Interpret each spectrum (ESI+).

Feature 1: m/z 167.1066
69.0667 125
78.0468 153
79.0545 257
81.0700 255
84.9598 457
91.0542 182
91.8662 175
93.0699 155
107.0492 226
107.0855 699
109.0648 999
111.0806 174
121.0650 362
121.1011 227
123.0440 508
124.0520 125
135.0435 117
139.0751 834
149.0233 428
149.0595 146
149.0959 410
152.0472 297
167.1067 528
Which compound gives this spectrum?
Ion formula C10H15O2+; adduct and structure open. RT = 1.9 min.
Peak formulas, by exact mass: 78.0468 C6H6+• | 79.0545 C6H7+ | 81.0700 C6H9+ | 91.0542 C7H7+ | 93.0699 C7H9+ | 107.0492 C7H7O+ | 107.0855 C8H11+ | 109.0648 C7H9O+ | 111.0806 C7H11O+ | 121.0650 C8H9O+ | 121.1011 C9H13+ | 123.0440 C7H7O2+ | 124.0520 C7H8O2+• | 139.0751 C8H11O2+ | 149.0959 C10H13O+ | 167.1067 precursor

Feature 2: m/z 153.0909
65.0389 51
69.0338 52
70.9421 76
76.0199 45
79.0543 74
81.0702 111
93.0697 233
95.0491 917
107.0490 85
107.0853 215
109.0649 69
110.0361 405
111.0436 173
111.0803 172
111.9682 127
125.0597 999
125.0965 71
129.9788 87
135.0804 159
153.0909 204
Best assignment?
Ion formula C9H13O2+; adduct and structure open. RT = 2.0 min.
Peak formulas, by exact mass: 65.0389 C5H5+ | 69.0338 C4H5O+ | 79.0543 C6H7+ | 81.0702 C6H9+ | 93.0697 C7H9+ | 95.0491 C6H7O+ | 107.0490 C7H7O+ | 107.0853 C8H11+ | 109.0649 C7H9O+ | 110.0361 C6H6O2+• | 111.0436 C6H7O2+ | 111.0803 C7H11O+ | 125.0597 C7H9O2+ | 125.0965 C8H13O+ | 135.0804 C9H11O+ | 153.0909 precursor

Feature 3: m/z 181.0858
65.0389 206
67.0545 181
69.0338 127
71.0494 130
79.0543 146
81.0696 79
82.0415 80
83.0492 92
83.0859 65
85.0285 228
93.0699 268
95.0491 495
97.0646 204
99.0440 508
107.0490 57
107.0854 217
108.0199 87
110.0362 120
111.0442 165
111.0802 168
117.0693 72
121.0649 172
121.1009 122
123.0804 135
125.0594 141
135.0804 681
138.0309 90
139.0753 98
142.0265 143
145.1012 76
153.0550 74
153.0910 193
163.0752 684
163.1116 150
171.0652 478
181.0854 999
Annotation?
Ion formula C10H13O3+; adduct and structure open. RT = 2.0 min.
Peak formulas, by exact mass: 65.0389 C5H5+ | 67.0545 C5H7+ | 69.0338 C4H5O+ | 71.0494 C4H7O+ | 79.0543 C6H7+ | 81.0696 C6H9+ | 83.0492 C5H7O+ | 83.0859 C6H11+ | 85.0285 C4H5O2+ | 93.0699 C7H9+ | 95.0491 C6H7O+ | 97.0646 C6H9O+ | 99.0440 C5H7O2+ | 107.0490 C7H7O+ | 107.0854 C8H11+ | 108.0199 C6H4O2+• | 110.0362 C6H6O2+• | 111.0442 C6H7O2+ | 111.0802 C7H11O+ | 117.0693 C9H9+ | 121.0649 C8H9O+ | 123.0804 C8H11O+ | 125.0594 C7H9O2+ | 135.0804 C9H11O+ | 138.0309 C7H6O3+• | 139.0753 C8H11O2+ | 153.0550 C8H9O3+ | 153.0910 C9H13O2+ | 163.0752 C10H11O2+ | 181.0854 precursor

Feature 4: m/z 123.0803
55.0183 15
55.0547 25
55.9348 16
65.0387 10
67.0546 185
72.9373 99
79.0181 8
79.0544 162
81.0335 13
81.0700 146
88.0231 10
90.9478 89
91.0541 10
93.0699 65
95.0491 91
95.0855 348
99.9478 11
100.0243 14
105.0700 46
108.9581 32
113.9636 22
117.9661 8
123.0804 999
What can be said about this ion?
Ion formula C8H11O+; adduct and structure open. RT = 2.1 min.
Peak formulas, by exact mass: 55.0183 C3H3O+ | 55.0547 C4H7+ | 67.0546 C5H7+ | 79.0544 C6H7+ | 81.0700 C6H9+ | 93.0699 C7H9+ | 95.0491 C6H7O+ | 95.0855 C7H11+ | 105.0700 C8H9+ | 123.0804 precursor

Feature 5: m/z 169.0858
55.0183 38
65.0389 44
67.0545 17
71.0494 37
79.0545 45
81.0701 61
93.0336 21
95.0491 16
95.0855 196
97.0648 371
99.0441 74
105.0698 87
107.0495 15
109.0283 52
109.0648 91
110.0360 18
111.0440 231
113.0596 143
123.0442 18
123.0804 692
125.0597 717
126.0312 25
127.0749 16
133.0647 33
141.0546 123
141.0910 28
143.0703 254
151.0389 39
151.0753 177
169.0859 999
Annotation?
Ion formula C9H13O3+; adduct and structure open. RT = 2.1 min.
Peak formulas, by exact mass: 55.0183 C3H3O+ | 65.0389 C5H5+ | 71.0494 C4H7O+ | 79.0545 C6H7+ | 81.0701 C6H9+ | 95.0855 C7H11+ | 97.0648 C6H9O+ | 99.0441 C5H7O2+ | 105.0698 C8H9+ | 109.0283 C6H5O2+ | 109.0648 C7H9O+ | 111.0440 C6H7O2+ | 113.0596 C6H9O2+ | 123.0804 C8H11O+ | 125.0597 C7H9O2+ | 133.0647 C9H9O+ | 141.0546 C7H9O3+ | 143.0703 C7H11O3+ | 151.0753 C9H11O2+ | 169.0859 precursor

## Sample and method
MS platform: Q Exactive
Study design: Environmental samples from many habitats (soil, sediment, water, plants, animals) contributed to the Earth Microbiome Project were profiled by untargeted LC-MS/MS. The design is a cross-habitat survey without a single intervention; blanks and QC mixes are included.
Run type: blank
Method: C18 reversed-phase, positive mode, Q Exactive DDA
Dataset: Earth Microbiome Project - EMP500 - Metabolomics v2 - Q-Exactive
